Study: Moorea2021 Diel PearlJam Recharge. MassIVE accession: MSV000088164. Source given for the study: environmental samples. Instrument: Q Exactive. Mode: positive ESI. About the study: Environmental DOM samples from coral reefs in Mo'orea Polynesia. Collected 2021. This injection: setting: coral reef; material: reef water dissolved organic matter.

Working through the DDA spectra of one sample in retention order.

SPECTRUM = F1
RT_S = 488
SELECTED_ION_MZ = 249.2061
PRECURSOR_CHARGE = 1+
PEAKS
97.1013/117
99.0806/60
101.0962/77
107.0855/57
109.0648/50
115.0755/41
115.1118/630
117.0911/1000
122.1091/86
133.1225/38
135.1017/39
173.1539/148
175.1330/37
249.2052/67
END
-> Likely formula C13H28O4 ([M+H]+, ion C13H29O4+). Confidence 0.98.
Peak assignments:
m/z 249.2052 C13H29O4+ (precursor)
m/z 173.1539 C10H21O2+ loss of C3H8O2
m/z 117.0911 C6H13O2+
m/z 115.1118 C7H15O+
m/z 115.0755 C6H11O2+
m/z 109.0648 C7H9O+
m/z 107.0855 C8H11+
m/z 101.0962 C6H13O+
m/z 99.0806 C6H11O+
m/z 97.1013 C7H13+

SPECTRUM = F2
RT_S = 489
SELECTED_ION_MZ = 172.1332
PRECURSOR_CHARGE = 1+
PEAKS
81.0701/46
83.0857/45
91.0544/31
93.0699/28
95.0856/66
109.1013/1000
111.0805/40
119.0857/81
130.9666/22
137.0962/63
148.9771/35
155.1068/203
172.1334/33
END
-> The ion is C9H18NO2+. Confidence 1.00.
Peak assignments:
m/z 172.1334 C9H18NO2+ (precursor)
m/z 155.1068 C9H15O2+ loss of NH3
m/z 137.0962 C9H13O+ loss of H2O + NH3
m/z 119.0857 C9H11+ loss of 2 H2O + NH3
m/z 109.1013 C8H13+ loss of CH5NO2
m/z 95.0856 C7H11+ loss of C2H7NO2
m/z 83.0857 C6H11+ loss of C3H7NO2
m/z 81.0701 C6H9+ loss of C3H9NO2

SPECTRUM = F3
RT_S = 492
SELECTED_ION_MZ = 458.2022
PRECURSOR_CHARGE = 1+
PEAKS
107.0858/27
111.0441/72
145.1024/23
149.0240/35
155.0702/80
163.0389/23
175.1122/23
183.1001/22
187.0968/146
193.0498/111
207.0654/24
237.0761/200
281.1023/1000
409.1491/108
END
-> Likely formula C21H28O10 ([M+NH4]+, ion C21H32NO10+). Confidence 0.96.
Peak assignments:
m/z 409.1491 C20H25O9+ loss of CH7NO
m/z 281.1023 C14H17O6+
m/z 237.0761 C12H13O5+
m/z 193.0498 C10H9O4+
m/z 187.0968 C9H15O4+
m/z 155.0702 C8H11O3+
m/z 111.0441 C6H7O2+

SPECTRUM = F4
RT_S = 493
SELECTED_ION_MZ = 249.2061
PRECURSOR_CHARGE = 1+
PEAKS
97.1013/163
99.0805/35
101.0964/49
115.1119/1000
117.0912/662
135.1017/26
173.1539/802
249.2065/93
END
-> The ion is C13H29O4+. Confidence 1.00.
Peak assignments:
m/z 249.2065 C13H29O4+ (precursor)
m/z 173.1539 C10H21O2+ loss of C3H8O2
m/z 117.0912 C6H13O2+
m/z 115.1119 C7H15O+
m/z 101.0964 C6H13O+
m/z 97.1013 C7H13+

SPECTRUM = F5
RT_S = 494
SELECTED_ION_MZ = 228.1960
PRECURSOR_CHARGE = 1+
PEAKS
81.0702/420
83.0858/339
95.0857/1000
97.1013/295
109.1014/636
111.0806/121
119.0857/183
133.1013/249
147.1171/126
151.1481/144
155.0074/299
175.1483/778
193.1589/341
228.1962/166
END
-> The ion is C13H26NO2+. Confidence 1.00.
Peak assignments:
m/z 228.1962 C13H26NO2+ (precursor)
m/z 193.1589 C13H21O+ loss of H2O + NH3
m/z 175.1483 C13H19+ loss of 2 H2O + NH3
m/z 151.1481 C11H19+ loss of C2H7NO2
m/z 147.1171 C11H15+ loss of C2H11NO2
m/z 133.1013 C10H13+ loss of C3H13NO2
m/z 119.0857 C9H11+
m/z 111.0806 C7H11O+
m/z 109.1014 C8H13+
m/z 97.1013 C7H13+
m/z 95.0857 C7H11+
m/z 83.0858 C6H11+
m/z 81.0702 C6H9+

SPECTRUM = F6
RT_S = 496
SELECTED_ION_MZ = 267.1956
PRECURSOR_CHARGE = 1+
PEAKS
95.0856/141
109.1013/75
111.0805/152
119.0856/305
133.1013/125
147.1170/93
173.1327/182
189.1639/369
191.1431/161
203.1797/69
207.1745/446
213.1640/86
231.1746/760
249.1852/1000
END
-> Likely formula C16H26O3 ([M+H]+, ion C16H27O3+). Confidence 0.89.
Peak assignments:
m/z 249.1852 C16H25O2+ loss of H2O
m/z 231.1746 C16H23O+ loss of 2 H2O
m/z 213.1640 C16H21+ loss of 3 H2O
m/z 207.1745 C14H23O+ loss of C2H4O2
m/z 203.1797 C15H23+ loss of CH2O2 + H2O
m/z 191.1431 C13H19O+ loss of C3H8O2
m/z 189.1639 C14H21+ loss of C2H6O3
m/z 173.1327 C13H17+ loss of C3H10O3
m/z 147.1170 C11H15+
m/z 133.1013 C10H13+
m/z 119.0856 C9H11+
m/z 111.0805 C7H11O+
m/z 109.1013 C8H13+
m/z 95.0856 C7H11+

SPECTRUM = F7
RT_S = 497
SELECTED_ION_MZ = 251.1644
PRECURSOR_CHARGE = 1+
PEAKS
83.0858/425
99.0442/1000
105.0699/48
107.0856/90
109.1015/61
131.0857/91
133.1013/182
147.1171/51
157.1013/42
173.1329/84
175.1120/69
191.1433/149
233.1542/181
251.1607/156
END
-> The ion is C15H23O3+. Confidence 1.00.
Peak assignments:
m/z 233.1542 C15H21O2+ loss of H2O
m/z 191.1433 C13H19O+ loss of C2H4O2
m/z 175.1120 C12H15O+ loss of C3H8O2
m/z 173.1329 C13H17+ loss of C2H6O3
m/z 157.1013 C12H13+ loss of C3H10O3
m/z 147.1171 C11H15+
m/z 133.1013 C10H13+
m/z 131.0857 C10H11+
m/z 109.1015 C8H13+
m/z 107.0856 C8H11+
m/z 105.0699 C8H9+
m/z 99.0442 C5H7O2+
m/z 83.0858 C6H11+

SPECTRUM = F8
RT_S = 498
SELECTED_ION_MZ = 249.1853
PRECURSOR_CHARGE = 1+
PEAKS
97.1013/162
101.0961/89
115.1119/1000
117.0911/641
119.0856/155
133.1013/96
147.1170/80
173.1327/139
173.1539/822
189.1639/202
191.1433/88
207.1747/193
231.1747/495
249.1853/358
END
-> The ion is C16H25O2+. Confidence 0.98.
Peak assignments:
m/z 249.1853 C16H25O2+ (precursor)
m/z 231.1747 C16H23O+ loss of H2O
m/z 207.1747 C14H23O+ loss of C2H2O
m/z 191.1433 C13H19O+ loss of C3H6O
m/z 189.1639 C14H21+ loss of C2H4O2
m/z 173.1539 C10H21O2+ loss of C6H4
m/z 173.1327 C13H17+ loss of C3H8O2
m/z 147.1170 C11H15+
m/z 133.1013 C10H13+
m/z 119.0856 C9H11+
m/z 117.0911 C6H13O2+
m/z 115.1119 C7H15O+
m/z 101.0961 C6H13O+
m/z 97.1013 C7H13+

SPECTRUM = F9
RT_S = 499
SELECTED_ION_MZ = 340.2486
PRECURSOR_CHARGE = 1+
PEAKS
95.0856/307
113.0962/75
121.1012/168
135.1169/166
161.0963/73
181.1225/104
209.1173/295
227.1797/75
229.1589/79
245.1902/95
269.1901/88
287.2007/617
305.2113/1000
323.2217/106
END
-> Likely formula C19H30O4 ([M+NH4]+, ion C19H34NO4+). Confidence 0.99.
Peak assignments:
m/z 323.2217 C19H31O4+ loss of NH3
m/z 305.2113 C19H29O3+ loss of H2O + NH3
m/z 287.2007 C19H27O2+ loss of 2 H2O + NH3
m/z 269.1901 C19H25O+ loss of H9NO3
m/z 245.1902 C17H25O+ loss of C2H9NO3
m/z 229.1589 C16H21O+
m/z 227.1797 C17H23+
m/z 209.1173 C12H17O3+
m/z 181.1225 C11H17O2+
m/z 161.0963 C11H13O+
m/z 135.1169 C10H15+
m/z 121.1012 C9H13+
m/z 113.0962 C7H13O+
m/z 95.0856 C7H11+

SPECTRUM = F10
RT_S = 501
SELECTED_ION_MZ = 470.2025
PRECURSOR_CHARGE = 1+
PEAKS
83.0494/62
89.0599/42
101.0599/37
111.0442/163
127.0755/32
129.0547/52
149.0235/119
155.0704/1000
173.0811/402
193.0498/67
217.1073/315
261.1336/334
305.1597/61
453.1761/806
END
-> Likely formula C22H28O10 ([M+NH4]+, ion C22H32NO10+). Likely class: Carboxylic acids and derivatives. Confidence 0.93.
Peak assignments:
m/z 453.1761 C22H29O10+ loss of NH3
m/z 305.1597 C14H25O7+
m/z 261.1336 C12H21O6+
m/z 217.1073 C10H17O5+
m/z 193.0498 C10H9O4+
m/z 173.0811 C8H13O4+
m/z 155.0704 C8H11O3+
m/z 149.0235 C8H5O3+
m/z 129.0547 C6H9O3+
m/z 111.0442 C6H7O2+
m/z 89.0599 C4H9O2+
m/z 83.0494 C5H7O+
Possible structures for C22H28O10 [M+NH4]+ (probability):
43% O=C1CCCCC(=O)OCCOCCOC(=O)c2ccccc2C(=O)OCCOCCO1
5% O=C1CCCCC(=O)OCCOCCOC(=O)c2cccc(c2)C(=O)OCCOCCO1
4% O=C1CCCCC(=O)OCCOC(=O)c2ccccc2C(=O)OCCOCCOCCO1 (in silico)
48% other

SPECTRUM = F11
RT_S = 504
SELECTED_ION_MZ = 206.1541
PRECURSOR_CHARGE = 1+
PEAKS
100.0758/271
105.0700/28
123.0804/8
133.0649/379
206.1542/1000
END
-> Likely formula C13H19NO ([M+H]+, ion C13H20NO+). Confidence 0.99.
Peak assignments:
m/z 206.1542 C13H20NO+ (precursor)
m/z 133.0649 C9H9O+ loss of C4H11N
m/z 105.0700 C8H9+
m/z 100.0758 C5H10NO+

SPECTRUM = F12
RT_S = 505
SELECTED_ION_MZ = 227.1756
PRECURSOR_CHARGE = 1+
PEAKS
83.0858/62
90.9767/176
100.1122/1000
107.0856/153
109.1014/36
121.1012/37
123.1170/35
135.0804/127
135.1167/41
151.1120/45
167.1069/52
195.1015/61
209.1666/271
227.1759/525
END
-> The ion is C12H23N2O2+. Confidence 1.00.
Peak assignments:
m/z 227.1759 C12H23N2O2+ (precursor)
m/z 167.1069 C10H15O2+ loss of C2H8N2
m/z 151.1120 C10H15O+ loss of C2H8N2O
m/z 135.1167 C10H15+ loss of C2H8N2O2
m/z 135.0804 C9H11O+ loss of C3H12N2O
m/z 107.0856 C8H11+
m/z 100.1122 C6H14N+
m/z 83.0858 C6H11+

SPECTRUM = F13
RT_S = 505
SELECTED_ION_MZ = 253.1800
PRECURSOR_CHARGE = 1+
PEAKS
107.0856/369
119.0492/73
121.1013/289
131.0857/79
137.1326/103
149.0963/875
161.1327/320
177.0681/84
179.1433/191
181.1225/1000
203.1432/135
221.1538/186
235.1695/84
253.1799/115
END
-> Likely formula C15H24O3 ([M+H]+, ion C15H25O3+). Confidence 0.85.
Peak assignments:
m/z 253.1799 C15H25O3+ (precursor)
m/z 235.1695 C15H23O2+ loss of H2O
m/z 221.1538 C14H21O2+ loss of CH4O
m/z 203.1432 C14H19O+ loss of CH6O2
m/z 181.1225 C11H17O2+ loss of C4H8O
m/z 179.1433 C12H19O+ loss of C3H6O2
m/z 161.1327 C12H17+ loss of C3H8O3
m/z 149.0963 C10H13O+
m/z 137.1326 C10H17+
m/z 131.0857 C10H11+
m/z 121.1013 C9H13+
m/z 119.0492 C8H7O+
m/z 107.0856 C8H11+

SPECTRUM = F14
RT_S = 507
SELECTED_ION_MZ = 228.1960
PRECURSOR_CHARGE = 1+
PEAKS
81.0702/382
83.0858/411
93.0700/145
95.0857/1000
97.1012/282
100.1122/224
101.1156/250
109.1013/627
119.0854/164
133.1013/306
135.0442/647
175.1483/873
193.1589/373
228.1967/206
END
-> Likely formula C13H25NO2 ([M+H]+, ion C13H26NO2+). Confidence 0.95.
Peak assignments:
m/z 228.1967 C13H26NO2+ (precursor)
m/z 193.1589 C13H21O+ loss of H2O + NH3
m/z 175.1483 C13H19+ loss of 2 H2O + NH3
m/z 133.1013 C10H13+ loss of C3H13NO2
m/z 119.0854 C9H11+
m/z 109.1013 C8H13+
m/z 100.1122 C6H14N+
m/z 97.1012 C7H13+
m/z 95.0857 C7H11+
m/z 93.0700 C7H9+
m/z 83.0858 C6H11+
m/z 81.0702 C6H9+
Possible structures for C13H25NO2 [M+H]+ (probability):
38% 13-aminotridec-8-enoic acid, NCCCCC=CCCCCCCC(=O)O
62% other

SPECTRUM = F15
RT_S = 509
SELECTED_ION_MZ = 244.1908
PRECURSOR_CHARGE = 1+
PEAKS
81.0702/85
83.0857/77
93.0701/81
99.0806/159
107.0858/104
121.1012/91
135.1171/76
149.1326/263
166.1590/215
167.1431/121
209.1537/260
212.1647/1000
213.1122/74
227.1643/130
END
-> The ion is C13H26NO3+. Confidence 1.00.
Peak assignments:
m/z 227.1643 C13H23O3+ loss of NH3
m/z 212.1647 C12H22NO2+ loss of CH4O
m/z 209.1537 C13H21O2+ loss of H2O + NH3
m/z 167.1431 C11H19O+ loss of C2H7NO2
m/z 166.1590 C11H20N+ loss of C2H6O3
m/z 149.1326 C11H17+ loss of C2H9NO3
m/z 135.1171 C10H15+
m/z 121.1012 C9H13+
m/z 107.0858 C8H11+
m/z 99.0806 C6H11O+
m/z 93.0701 C7H9+
m/z 83.0857 C6H11+
m/z 81.0702 C6H9+

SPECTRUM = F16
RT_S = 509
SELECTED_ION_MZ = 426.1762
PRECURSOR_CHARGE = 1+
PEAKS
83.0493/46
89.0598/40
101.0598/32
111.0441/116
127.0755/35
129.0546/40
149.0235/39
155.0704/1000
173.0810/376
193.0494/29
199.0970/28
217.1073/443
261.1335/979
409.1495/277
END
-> Likely formula C20H24O9 ([M+NH4]+, ion C20H28NO9+). Confidence 0.99.
Peak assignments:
m/z 409.1495 C20H25O9+ loss of NH3
m/z 261.1335 C12H21O6+
m/z 217.1073 C10H17O5+
m/z 173.0810 C8H13O4+
m/z 155.0704 C8H11O3+
m/z 129.0546 C6H9O3+
m/z 111.0441 C6H7O2+
m/z 83.0493 C5H7O+
Possible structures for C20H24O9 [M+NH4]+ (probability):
42% O=C1CCCCC(=O)OCCOC(=O)c2ccccc2C(=O)OCCOCCO1
12% O=C1CCCCC(=O)OCCOC(=O)c2cccc(c2)C(=O)OCCOCCO1
46% other

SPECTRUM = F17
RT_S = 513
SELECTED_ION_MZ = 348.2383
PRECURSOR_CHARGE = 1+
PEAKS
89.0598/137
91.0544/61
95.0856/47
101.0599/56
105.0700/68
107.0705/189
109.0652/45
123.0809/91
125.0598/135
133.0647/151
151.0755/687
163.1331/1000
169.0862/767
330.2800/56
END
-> Likely formula C17H30O6 ([M+NH4]+, ion C17H34NO6+). Confidence 0.97.
Peak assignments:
m/z 169.0862 C9H13O3+
m/z 163.1331 C8H19O3+
m/z 151.0755 C9H11O2+
m/z 133.0647 C9H9O+
m/z 125.0598 C7H9O2+
m/z 123.0809 C8H11O+
m/z 109.0652 C7H9O+
m/z 107.0705 C4H11O3+
m/z 105.0700 C8H9+
m/z 101.0599 C5H9O2+
m/z 95.0856 C7H11+
m/z 91.0544 C7H7+
m/z 89.0598 C4H9O2+

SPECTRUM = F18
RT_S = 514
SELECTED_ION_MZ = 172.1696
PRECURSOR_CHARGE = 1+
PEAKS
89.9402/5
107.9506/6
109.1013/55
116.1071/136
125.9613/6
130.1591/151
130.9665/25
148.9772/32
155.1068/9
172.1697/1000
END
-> Likely formula C10H21NO ([M+H]+, ion C10H22NO+). Confidence 0.97.
Peak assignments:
m/z 172.1697 C10H22NO+ (precursor)
m/z 130.1591 C8H20N+ loss of C2H2O
m/z 116.1071 C6H14NO+ loss of C4H8
m/z 109.1013 C8H13+ loss of C2H9NO
Possible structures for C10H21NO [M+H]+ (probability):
12% N,N-Dibutylacetamide, CCCCN(CCCC)C(C)=O
88% other

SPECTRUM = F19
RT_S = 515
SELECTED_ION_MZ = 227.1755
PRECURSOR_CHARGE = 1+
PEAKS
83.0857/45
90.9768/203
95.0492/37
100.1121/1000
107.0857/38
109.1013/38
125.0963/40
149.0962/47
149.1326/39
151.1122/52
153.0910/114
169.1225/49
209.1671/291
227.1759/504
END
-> The ion is C12H23N2O2+. Confidence 1.00.
Peak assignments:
m/z 227.1759 C12H23N2O2+ (precursor)
m/z 169.1225 C10H17O2+ loss of C2H6N2
m/z 153.0910 C9H13O2+ loss of C3H10N2
m/z 151.1122 C10H15O+ loss of C2H8N2O
m/z 149.0962 C10H13O+ loss of C2H10N2O
m/z 125.0963 C8H13O+
m/z 100.1121 C6H14N+
m/z 83.0857 C6H11+

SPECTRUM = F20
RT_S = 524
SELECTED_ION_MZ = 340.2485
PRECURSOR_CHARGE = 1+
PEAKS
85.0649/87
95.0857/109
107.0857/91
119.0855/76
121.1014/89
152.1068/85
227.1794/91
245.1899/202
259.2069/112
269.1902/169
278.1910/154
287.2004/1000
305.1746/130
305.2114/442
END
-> Likely formula C19H30O4 ([M+NH4]+, ion C19H34NO4+). Confidence 0.94.
Peak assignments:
m/z 305.2114 C19H29O3+ loss of H2O + NH3
m/z 287.2004 C19H27O2+ loss of 2 H2O + NH3
m/z 269.1902 C19H25O+ loss of H9NO3
m/z 259.2069 C18H27O+ loss of CH7NO3
m/z 245.1899 C17H25O+ loss of C2H9NO3
m/z 227.1794 C17H23+
m/z 152.1068 C9H14NO+
m/z 121.1014 C9H13+
m/z 119.0855 C9H11+
m/z 107.0857 C8H11+
m/z 95.0857 C7H11+
m/z 85.0649 C5H9O+

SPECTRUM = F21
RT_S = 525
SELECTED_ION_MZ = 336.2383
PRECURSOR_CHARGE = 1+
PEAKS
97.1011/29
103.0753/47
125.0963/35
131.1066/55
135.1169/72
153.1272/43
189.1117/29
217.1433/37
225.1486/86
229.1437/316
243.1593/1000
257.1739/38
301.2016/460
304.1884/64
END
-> Likely formula C16H30O6 ([M+NH4]+, ion C16H34NO6+). Confidence 0.90.
Peak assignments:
m/z 301.2016 C16H29O5+ loss of H2O + NH3
m/z 243.1593 C13H23O4+ loss of C3H11NO2
m/z 225.1486 C13H21O3+
m/z 153.1272 C10H17O+
m/z 135.1169 C10H15+
m/z 131.1066 C7H15O2+
m/z 103.0753 C5H11O2+

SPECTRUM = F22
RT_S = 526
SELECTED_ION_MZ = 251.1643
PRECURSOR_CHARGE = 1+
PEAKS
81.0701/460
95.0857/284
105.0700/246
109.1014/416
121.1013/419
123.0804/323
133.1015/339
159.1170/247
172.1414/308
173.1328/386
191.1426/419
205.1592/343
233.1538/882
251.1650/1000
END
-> The ion is C15H23O3+. Confidence 1.00.
Peak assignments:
m/z 251.1650 C15H23O3+ (precursor)
m/z 233.1538 C15H21O2+ loss of H2O
m/z 205.1592 C14H21O+ loss of CH2O2
m/z 191.1426 C13H19O+ loss of C2H4O2
m/z 173.1328 C13H17+ loss of C2H6O3
m/z 159.1170 C12H15+ loss of C3H8O3
m/z 133.1015 C10H13+
m/z 123.0804 C8H11O+
m/z 121.1013 C9H13+
m/z 109.1014 C8H13+
m/z 105.0700 C8H9+
m/z 95.0857 C7H11+
m/z 81.0701 C6H9+

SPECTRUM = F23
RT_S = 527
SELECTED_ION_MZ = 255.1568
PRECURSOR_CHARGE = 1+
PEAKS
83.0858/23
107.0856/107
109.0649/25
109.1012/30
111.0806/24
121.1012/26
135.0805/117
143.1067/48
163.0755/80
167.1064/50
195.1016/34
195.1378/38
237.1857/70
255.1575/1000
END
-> Likely formula C12H24O4 ([M+Na]+, ion C12H24NaO4+). Confidence 0.90.
Peak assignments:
m/z 255.1575 C12H24NaO4+ (precursor)
m/z 195.1378 C12H19O2+ loss of H5NaO2
m/z 167.1064 C10H15O2+ loss of C2H9NaO2
m/z 143.1067 C8H15O2+
m/z 135.0805 C9H11O+
m/z 121.1012 C9H13+
m/z 111.0806 C7H11O+
m/z 109.1012 C8H13+
m/z 109.0649 C7H9O+
m/z 107.0856 C8H11+
m/z 83.0858 C6H11+

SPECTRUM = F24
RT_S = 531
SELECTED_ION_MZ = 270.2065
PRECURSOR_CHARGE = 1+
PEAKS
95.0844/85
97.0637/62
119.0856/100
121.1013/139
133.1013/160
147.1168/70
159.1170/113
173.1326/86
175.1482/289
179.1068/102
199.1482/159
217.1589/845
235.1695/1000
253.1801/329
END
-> Likely formula C15H24O3 ([M+NH4]+, ion C15H28NO3+). Confidence 1.00.
Peak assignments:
m/z 253.1801 C15H25O3+ loss of NH3
m/z 235.1695 C15H23O2+ loss of H2O + NH3
m/z 217.1589 C15H21O+ loss of 2 H2O + NH3
m/z 199.1482 C15H19+ loss of H9NO3
m/z 175.1482 C13H19+ loss of C2H9NO3
m/z 173.1326 C13H17+ loss of C2H11NO3
m/z 159.1170 C12H15+
m/z 147.1168 C11H15+
m/z 133.1013 C10H13+
m/z 121.1013 C9H13+
m/z 119.0856 C9H11+

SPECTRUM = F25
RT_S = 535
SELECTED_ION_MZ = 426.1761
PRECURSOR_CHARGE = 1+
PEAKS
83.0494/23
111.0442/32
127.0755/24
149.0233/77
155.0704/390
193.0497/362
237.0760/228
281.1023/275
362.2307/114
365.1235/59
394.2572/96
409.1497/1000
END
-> Likely formula C20H24O9 ([M+NH4]+, ion C20H28NO9+). Confidence 0.94.
Peak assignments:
m/z 409.1497 C20H25O9+ loss of NH3
m/z 365.1235 C18H21O8+ loss of C2H7NO
m/z 281.1023 C14H17O6+
m/z 237.0760 C12H13O5+
m/z 193.0497 C10H9O4+
m/z 155.0704 C8H11O3+
m/z 149.0233 C8H5O3+
Possible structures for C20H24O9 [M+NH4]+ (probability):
10% O=C1CCCCC(=O)OCCOC(=O)c2cccc(c2)C(=O)OCCOCCO1
5% O=C1CCCCC(=O)OCCOC(=O)c2ccccc2C(=O)OCCOCCO1
85% other

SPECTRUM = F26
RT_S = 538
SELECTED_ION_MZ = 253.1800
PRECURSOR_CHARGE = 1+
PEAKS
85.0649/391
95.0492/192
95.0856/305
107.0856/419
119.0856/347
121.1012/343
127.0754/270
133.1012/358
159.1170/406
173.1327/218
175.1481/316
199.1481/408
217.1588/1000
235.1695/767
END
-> The ion is C15H25O3+. Confidence 1.00.
Peak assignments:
m/z 235.1695 C15H23O2+ loss of H2O
m/z 217.1588 C15H21O+ loss of 2 H2O
m/z 199.1481 C15H19+ loss of 3 H2O
m/z 175.1481 C13H19+ loss of C2H6O3
m/z 173.1327 C13H17+ loss of C2H8O3
m/z 159.1170 C12H15+ loss of C3H10O3
m/z 133.1012 C10H13+
m/z 127.0754 C7H11O2+
m/z 121.1012 C9H13+
m/z 119.0856 C9H11+
m/z 107.0856 C8H11+
m/z 95.0856 C7H11+
m/z 95.0492 C6H7O+
m/z 85.0649 C5H9O+

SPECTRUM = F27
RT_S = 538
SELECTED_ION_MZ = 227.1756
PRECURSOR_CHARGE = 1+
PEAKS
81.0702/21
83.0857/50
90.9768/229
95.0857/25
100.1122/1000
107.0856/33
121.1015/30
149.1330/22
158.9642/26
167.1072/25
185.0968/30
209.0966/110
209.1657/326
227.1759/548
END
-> The ion is C12H23N2O2+. Confidence 1.00.
Peak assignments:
m/z 227.1759 C12H23N2O2+ (precursor)
m/z 209.1657 C12H21N2O+ loss of H2O
m/z 100.1122 C6H14N+
m/z 83.0857 C6H11+

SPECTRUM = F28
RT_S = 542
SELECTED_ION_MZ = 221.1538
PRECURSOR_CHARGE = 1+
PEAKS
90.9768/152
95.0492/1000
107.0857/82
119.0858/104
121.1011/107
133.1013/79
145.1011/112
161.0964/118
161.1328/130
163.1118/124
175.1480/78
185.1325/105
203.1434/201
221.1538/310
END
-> The ion is C14H21O2+. Confidence 1.00.
Peak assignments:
m/z 221.1538 C14H21O2+ (precursor)
m/z 203.1434 C14H19O+ loss of H2O
m/z 185.1325 C14H17+ loss of 2 H2O
m/z 175.1480 C13H19+ loss of CH2O2
m/z 163.1118 C11H15O+ loss of C3H6O
m/z 161.1328 C12H17+ loss of C2H4O2
m/z 161.0964 C11H13O+ loss of C3H8O
m/z 145.1011 C11H13+ loss of C3H8O2
m/z 133.1013 C10H13+ loss of C4H8O2
m/z 121.1011 C9H13+
m/z 119.0858 C9H11+
m/z 107.0857 C8H11+
m/z 95.0492 C6H7O+

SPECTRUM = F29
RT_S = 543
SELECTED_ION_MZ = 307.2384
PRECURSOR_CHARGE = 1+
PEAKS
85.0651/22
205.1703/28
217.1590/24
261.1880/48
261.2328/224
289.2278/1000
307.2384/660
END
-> The ion is C18H31N2O2+. Confidence 0.99.
Peak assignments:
m/z 307.2384 C18H31N2O2+ (precursor)
m/z 289.2278 C18H29N2O+ loss of H2O
m/z 261.2328 C17H29N2+ loss of CH2O2

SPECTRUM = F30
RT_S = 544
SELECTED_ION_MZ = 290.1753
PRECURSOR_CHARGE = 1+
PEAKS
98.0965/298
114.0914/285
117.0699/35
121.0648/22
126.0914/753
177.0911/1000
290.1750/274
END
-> The ion is C17H24NO3+. Confidence 0.99.
Peak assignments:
m/z 290.1750 C17H24NO3+ (precursor)
m/z 177.0911 C11H13O2+
m/z 126.0914 C7H12NO+
m/z 114.0914 C6H12NO+
m/z 98.0965 C6H12N+

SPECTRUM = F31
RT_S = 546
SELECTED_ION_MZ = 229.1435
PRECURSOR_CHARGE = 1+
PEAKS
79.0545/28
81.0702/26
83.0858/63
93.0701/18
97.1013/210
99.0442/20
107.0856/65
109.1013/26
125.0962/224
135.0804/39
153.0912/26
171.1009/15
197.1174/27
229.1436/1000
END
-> The ion is C12H21O4+. Confidence 1.00.
Peak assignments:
m/z 229.1436 C12H21O4+ (precursor)
m/z 197.1174 C11H17O3+ loss of CH4O
m/z 171.1009 C9H15O3+ loss of C3H6O
m/z 153.0912 C9H13O2+ loss of C3H8O2
m/z 135.0804 C9H11O+ loss of C3H10O3
m/z 125.0962 C8H13O+
m/z 109.1013 C8H13+
m/z 107.0856 C8H11+
m/z 99.0442 C5H7O2+
m/z 97.1013 C7H13+
m/z 93.0701 C7H9+
m/z 83.0858 C6H11+
m/z 81.0702 C6H9+
m/z 79.0545 C6H7+

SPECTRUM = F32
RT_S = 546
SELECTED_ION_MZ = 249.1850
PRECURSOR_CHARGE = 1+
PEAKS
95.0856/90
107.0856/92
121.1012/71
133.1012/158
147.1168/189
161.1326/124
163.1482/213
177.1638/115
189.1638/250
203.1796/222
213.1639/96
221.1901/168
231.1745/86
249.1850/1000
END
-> The ion is C16H25O2+. Confidence 1.00.
Peak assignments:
m/z 249.1850 C16H25O2+ (precursor)
m/z 231.1745 C16H23O+ loss of H2O
m/z 221.1901 C15H25O+ loss of CO
m/z 213.1639 C16H21+ loss of 2 H2O
m/z 203.1796 C15H23+ loss of CH2O2
m/z 189.1638 C14H21+ loss of C2H4O2
m/z 177.1638 C13H21+ loss of C3H4O2
m/z 163.1482 C12H19+ loss of C4H6O2
m/z 161.1326 C12H17+ loss of C4H8O2
m/z 147.1168 C11H15+
m/z 133.1012 C10H13+
m/z 121.1012 C9H13+
m/z 107.0856 C8H11+
m/z 95.0856 C7H11+

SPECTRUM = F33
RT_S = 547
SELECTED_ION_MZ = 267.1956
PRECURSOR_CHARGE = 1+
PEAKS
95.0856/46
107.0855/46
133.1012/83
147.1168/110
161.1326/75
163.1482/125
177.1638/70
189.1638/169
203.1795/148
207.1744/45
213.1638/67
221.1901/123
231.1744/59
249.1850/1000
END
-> Likely formula C16H26O3 ([M+H]+, ion C16H27O3+). Confidence 0.96.
Peak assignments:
m/z 249.1850 C16H25O2+ loss of H2O
m/z 231.1744 C16H23O+ loss of 2 H2O
m/z 221.1901 C15H25O+ loss of CH2O2
m/z 213.1638 C16H21+ loss of 3 H2O
m/z 207.1744 C14H23O+ loss of C2H4O2
m/z 203.1795 C15H23+ loss of CH2O2 + H2O
m/z 189.1638 C14H21+ loss of C2H6O3
m/z 177.1638 C13H21+ loss of C3H6O3
m/z 163.1482 C12H19+
m/z 161.1326 C12H17+
m/z 147.1168 C11H15+
m/z 133.1012 C10H13+
m/z 107.0855 C8H11+
m/z 95.0856 C7H11+
